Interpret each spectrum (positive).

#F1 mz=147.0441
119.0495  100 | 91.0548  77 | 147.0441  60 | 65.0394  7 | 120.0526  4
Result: The ion is C9H7O2+. Confidence 1.00. CE 27.5.
Assigned peaks: 65.0394 C5H5+; 91.0548 C7H7+; 119.0495 C8H7O+; 147.0441 C9H7O2+ precursor

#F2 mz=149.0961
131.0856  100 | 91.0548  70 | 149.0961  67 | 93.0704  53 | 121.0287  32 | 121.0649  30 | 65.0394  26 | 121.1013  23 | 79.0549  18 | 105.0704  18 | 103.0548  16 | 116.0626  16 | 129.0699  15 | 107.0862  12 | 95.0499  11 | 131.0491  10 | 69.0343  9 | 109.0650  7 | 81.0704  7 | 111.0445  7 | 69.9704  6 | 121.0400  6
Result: The ion is C10H13O+. Confidence 1.00. CE 27.5.
Assigned peaks: 65.0394 C5H5+; 69.0343 C4H5O+; 79.0549 C6H7+; 81.0704 C6H9+; 91.0548 C7H7+; 93.0704 C7H9+; 95.0499 C6H7O+; 103.0548 C8H7+; 105.0704 C8H9+; 107.0862 C8H11+; 109.0650 C7H9O+; 116.0626 C9H8+•; 121.0649 C8H9O+; 121.1013 C9H13+; 131.0856 C10H11+; 149.0961 C10H13O+ precursor

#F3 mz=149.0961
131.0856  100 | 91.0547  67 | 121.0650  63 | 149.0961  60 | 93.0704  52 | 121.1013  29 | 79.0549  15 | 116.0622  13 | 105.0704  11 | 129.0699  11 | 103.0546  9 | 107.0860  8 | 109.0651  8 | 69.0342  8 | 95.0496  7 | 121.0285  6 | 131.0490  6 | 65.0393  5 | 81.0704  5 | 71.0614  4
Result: The ion is C10H13O+. Confidence 1.00. CE 27.5.
Assigned peaks: 65.0393 C5H5+; 69.0342 C4H5O+; 79.0549 C6H7+; 81.0704 C6H9+; 91.0547 C7H7+; 93.0704 C7H9+; 95.0496 C6H7O+; 103.0546 C8H7+; 105.0704 C8H9+; 107.0860 C8H11+; 109.0651 C7H9O+; 116.0622 C9H8+•; 121.0650 C8H9O+; 121.1013 C9H13+; 131.0856 C10H11+; 149.0961 C10H13O+ precursor

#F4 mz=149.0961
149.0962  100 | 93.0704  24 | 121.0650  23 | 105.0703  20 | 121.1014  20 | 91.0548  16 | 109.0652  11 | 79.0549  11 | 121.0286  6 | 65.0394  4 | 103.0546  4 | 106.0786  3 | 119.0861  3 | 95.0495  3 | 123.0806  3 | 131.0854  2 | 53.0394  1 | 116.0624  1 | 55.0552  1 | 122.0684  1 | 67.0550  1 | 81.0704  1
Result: The ion is C10H13O+. Confidence 1.00. CE 27.5.
Assigned peaks: 53.0394 C4H5+; 55.0552 C4H7+; 65.0394 C5H5+; 67.0550 C5H7+; 79.0549 C6H7+; 81.0704 C6H9+; 91.0548 C7H7+; 93.0704 C7H9+; 95.0495 C6H7O+; 103.0546 C8H7+; 105.0703 C8H9+; 106.0786 C8H10+•; 109.0652 C7H9O+; 119.0861 C9H11+; 121.0650 C8H9O+; 121.1014 C9H13+; 123.0806 C8H11O+; 131.0854 C10H11+; 149.0962 C10H13O+ precursor

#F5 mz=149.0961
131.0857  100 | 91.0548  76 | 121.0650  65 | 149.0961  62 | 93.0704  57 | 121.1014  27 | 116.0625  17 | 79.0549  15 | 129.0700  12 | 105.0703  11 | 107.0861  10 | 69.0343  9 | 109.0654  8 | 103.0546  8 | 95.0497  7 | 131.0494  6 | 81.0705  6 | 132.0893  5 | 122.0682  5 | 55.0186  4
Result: The ion is C10H13O+. Confidence 1.00. CE 27.5.
Assigned peaks: 55.0186 C3H3O+; 69.0343 C4H5O+; 79.0549 C6H7+; 81.0705 C6H9+; 91.0548 C7H7+; 93.0704 C7H9+; 95.0497 C6H7O+; 103.0546 C8H7+; 105.0703 C8H9+; 107.0861 C8H11+; 109.0654 C7H9O+; 116.0625 C9H8+•; 121.0650 C8H9O+; 121.1014 C9H13+; 131.0857 C10H11+; 149.0961 C10H13O+ precursor

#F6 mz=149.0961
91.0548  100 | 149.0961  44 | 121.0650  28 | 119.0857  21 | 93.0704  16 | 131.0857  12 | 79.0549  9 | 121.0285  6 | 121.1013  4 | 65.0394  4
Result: The ion is C10H13O+. Confidence 1.00. CE 27.5.
Assigned peaks: 65.0394 C5H5+; 79.0549 C6H7+; 91.0548 C7H7+; 93.0704 C7H9+; 119.0857 C9H11+; 121.0650 C8H9O+; 121.1013 C9H13+; 131.0857 C10H11+; 149.0961 C10H13O+ precursor

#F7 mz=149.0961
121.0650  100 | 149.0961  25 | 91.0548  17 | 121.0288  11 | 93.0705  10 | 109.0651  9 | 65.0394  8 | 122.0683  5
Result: The ion is C10H13O+. Confidence 1.00. CE 27.5.
Assigned peaks: 65.0394 C5H5+; 91.0548 C7H7+; 93.0705 C7H9+; 109.0651 C7H9O+; 121.0650 C8H9O+; 149.0961 C10H13O+ precursor

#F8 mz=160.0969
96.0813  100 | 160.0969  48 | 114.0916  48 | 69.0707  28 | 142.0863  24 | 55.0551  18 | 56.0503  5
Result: Ion C7H14NO3+, likely [M+H]+ of C7H13NO3; structure open. Likely class: Carboxylic acids and derivatives. Confidence 0.98. CE 27.5.
Assigned peaks: 55.0551 C4H7+; 56.0503 C3H6N+; 69.0707 C5H9+; 96.0813 C6H10N+; 114.0916 C6H12NO+; 142.0863 C7H12NO2+; 160.0969 C7H14NO3+ precursor
Possible structures for C7H13NO3 [M+H]+ (probability): 5-hydroxy-6-methylpiperidine-2-carboxylic acid, CC1NC(C(=O)O)CCC1O, p=0.07; 3-hydroxy-6-methylpiperidine-2-carboxylic acid, CC1CCC(O)C(C(=O)O)N1, p=0.04; 7-hydroxyazepane-2-carboxylic acid, O=C(O)C1CCCCC(O)N1, p=0.03; other, p=0.86

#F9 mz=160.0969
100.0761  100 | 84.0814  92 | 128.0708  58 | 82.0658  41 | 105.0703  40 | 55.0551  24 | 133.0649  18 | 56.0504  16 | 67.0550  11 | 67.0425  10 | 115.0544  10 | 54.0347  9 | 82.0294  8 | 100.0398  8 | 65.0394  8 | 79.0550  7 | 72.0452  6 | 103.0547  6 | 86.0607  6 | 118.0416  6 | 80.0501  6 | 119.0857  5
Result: Ion C7H14NO3+, likely [M+H]+ of C7H13NO3; structure open. Confidence 0.95. CE 27.5.
Assigned peaks: 54.0347 C3H4N+; 55.0551 C4H7+; 56.0504 C3H6N+; 65.0394 C5H5+; 67.0550 C5H7+; 72.0452 C3H6NO+; 79.0550 C6H7+; 80.0501 C5H6N+; 82.0294 C4H4NO+; 82.0658 C5H8N+; 84.0814 C5H10N+; 86.0607 C4H8NO+; 100.0398 C4H6NO2+; 100.0761 C5H10NO+; 128.0708 C6H10NO2+

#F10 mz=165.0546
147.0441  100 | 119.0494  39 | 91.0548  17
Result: C9H8O3, seen as [M+H]+. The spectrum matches p-coumaric acid, O=C(O)C=Cc1ccc(O)cc1 (MSI level 2). The isomer 3-hydroxycinnamic acid (O=C(O)C=Cc1cccc(O)c1) fits about as well. Compound class: Phenylpropanoids and polyketides / Cinnamic acids and derivatives. CE 27.5.
Assigned peaks: 91.0548 C7H7+; 119.0494 C8H7O+; 147.0441 C9H7O2+

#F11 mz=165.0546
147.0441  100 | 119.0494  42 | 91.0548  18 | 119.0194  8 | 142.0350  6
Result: p-coumaric acid, C9H8O3, [M+H]+, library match (level 2). SMILES O=C(O)C=Cc1ccc(O)cc1 The isomer 3-hydroxycinnamic acid (O=C(O)C=Cc1cccc(O)c1) fits about as well. Class: Phenylpropanoids and polyketides > Cinnamic acids and derivatives. CE 27.5.
Assigned peaks: 91.0548 C7H7+; 119.0494 C8H7O+; 147.0441 C9H7O2+

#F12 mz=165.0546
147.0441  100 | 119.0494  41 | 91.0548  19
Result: p-coumaric acid, C9H8O3, [M+H]+, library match (level 2). SMILES O=C(O)C=Cc1ccc(O)cc1 The isomer 3-hydroxycinnamic acid (O=C(O)C=Cc1cccc(O)c1) fits about as well. Compound class: Phenylpropanoids and polyketides / Cinnamic acids and derivatives. CE 27.5.
Assigned peaks: 91.0548 C7H7+; 119.0494 C8H7O+; 147.0441 C9H7O2+

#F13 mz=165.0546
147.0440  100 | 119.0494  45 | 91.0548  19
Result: p-coumaric acid, C9H8O3, [M+H]+, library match (level 2). SMILES O=C(O)C=Cc1ccc(O)cc1 Ambiguous: 3-hydroxycinnamic acid (O=C(O)C=Cc1cccc(O)c1) fits too. Class: Phenylpropanoids and polyketides / Cinnamic acids and derivatives. CE 27.5.
Assigned peaks: 91.0548 C7H7+; 119.0494 C8H7O+; 147.0440 C9H7O2+

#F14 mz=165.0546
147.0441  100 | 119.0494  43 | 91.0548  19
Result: Level 2: p-coumaric acid | C9H8O3 | [M+H]+ | c1cc(C=CC(=O)O)ccc1O The isomer 3-hydroxycinnamic acid (O=C(O)C=Cc1cccc(O)c1) fits about as well. Compound class: Phenylpropanoids and polyketides / Cinnamic acids and derivatives. CE 27.5.
Assigned peaks: 91.0548 C7H7+; 119.0494 C8H7O+; 147.0441 C9H7O2+

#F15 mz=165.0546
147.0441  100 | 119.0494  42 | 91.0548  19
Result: p-coumaric acid, C9H8O3, [M+H]+, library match (level 2). SMILES O=C(O)C=Cc1ccc(O)cc1 Could also be 3-hydroxycinnamic acid (O=C(O)C=Cc1cccc(O)c1). Class: Phenylpropanoids and polyketides / Cinnamic acids and derivatives. CE 27.5.
Assigned peaks: 91.0548 C7H7+; 119.0494 C8H7O+; 147.0441 C9H7O2+

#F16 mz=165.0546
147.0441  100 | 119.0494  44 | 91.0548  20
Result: [M+H]+, C9H8O3, O=C(O)C=Cc1ccc(O)cc1, p-coumaric acid [level 2] Alternative with the same formula: 3-hydroxycinnamic acid (O=C(O)C=Cc1cccc(O)c1). Belongs to Cinnamic acids and derivatives. CE 27.5.
Assigned peaks: 91.0548 C7H7+; 119.0494 C8H7O+; 147.0441 C9H7O2+

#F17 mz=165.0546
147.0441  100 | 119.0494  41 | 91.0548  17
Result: C9H8O3, seen as [M+H]+. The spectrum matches p-coumaric acid, O=C(O)C=Cc1ccc(O)cc1 (MSI level 2). Ambiguous: 3-hydroxycinnamic acid (O=C(O)C=Cc1cccc(O)c1) fits too. (Cinnamic acids and derivatives). CE 27.5.
Assigned peaks: 91.0548 C7H7+; 119.0494 C8H7O+; 147.0441 C9H7O2+

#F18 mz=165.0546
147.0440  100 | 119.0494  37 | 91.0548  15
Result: The ion is C9H9O3+. Likely class: Cinnamic acids and derivatives. Confidence 1.00. CE 27.5.
Assigned peaks: 91.0548 C7H7+; 119.0494 C8H7O+; 147.0440 C9H7O2+

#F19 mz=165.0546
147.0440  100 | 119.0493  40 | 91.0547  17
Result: The ion is C9H9O3+. Likely class: Cinnamic acids and derivatives. Confidence 1.00. CE 27.5.
Assigned peaks: 91.0547 C7H7+; 119.0493 C8H7O+; 147.0440 C9H7O2+

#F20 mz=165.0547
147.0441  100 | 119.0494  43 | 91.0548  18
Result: Putatively p-coumaric acid (C9H8O3, [M+H]+): O=C(O)C=Cc1ccc(O)cc1 The spectrum does not separate it from 3-hydroxycinnamic acid (O=C(O)C=Cc1cccc(O)c1). (Phenylpropanoids and polyketides > Cinnamic acids and derivatives). CE 27.5.
Assigned peaks: 91.0548 C7H7+; 119.0494 C8H7O+; 147.0441 C9H7O2+

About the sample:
Source given for the study: Michelia maudiae
Acquired on: Q Exactive
Study: Reference metabolome of Michelia maudiae, several tissues, redundant spectra removed
